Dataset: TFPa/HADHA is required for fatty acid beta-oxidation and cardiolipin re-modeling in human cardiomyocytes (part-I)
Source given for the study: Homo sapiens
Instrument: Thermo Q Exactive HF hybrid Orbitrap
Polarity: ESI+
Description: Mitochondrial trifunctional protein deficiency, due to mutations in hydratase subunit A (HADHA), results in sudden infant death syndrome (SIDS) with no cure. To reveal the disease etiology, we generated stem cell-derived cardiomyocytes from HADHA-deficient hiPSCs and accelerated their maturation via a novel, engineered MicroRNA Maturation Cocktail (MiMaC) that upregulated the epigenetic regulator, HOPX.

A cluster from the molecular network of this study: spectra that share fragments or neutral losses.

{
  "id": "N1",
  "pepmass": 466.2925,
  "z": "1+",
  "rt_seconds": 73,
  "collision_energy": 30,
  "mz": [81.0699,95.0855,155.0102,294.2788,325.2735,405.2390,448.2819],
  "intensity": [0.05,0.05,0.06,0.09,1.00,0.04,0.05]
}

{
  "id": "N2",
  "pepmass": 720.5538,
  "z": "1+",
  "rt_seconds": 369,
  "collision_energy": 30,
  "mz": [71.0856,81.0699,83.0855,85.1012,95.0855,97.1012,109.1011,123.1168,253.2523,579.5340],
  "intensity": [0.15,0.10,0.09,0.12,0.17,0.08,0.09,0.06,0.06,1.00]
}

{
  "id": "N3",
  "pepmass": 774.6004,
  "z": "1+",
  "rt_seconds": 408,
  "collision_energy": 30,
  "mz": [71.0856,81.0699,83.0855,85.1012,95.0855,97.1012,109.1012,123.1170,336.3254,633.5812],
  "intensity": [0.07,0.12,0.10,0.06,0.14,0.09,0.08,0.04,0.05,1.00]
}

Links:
N3 - N2: 54.0466 (+C4H6)
N2 - N1: 254.2613 (+C17H34O)

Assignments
N2: Fragments are those of a phosphatidylethanolamine. Mass fits PE 34:0, C39H78NO8P, as [M+H]+. Only the total of carbons and double bonds is known.
N3: [M+H]+ of PE 38:1, C43H84NO8P (rule-based lipid annotation).
N1: lysophosphatidylethanolamine; LPE 17:1; C22H44NO7P; [M+H]+. Double-bond position and branching are not determined.
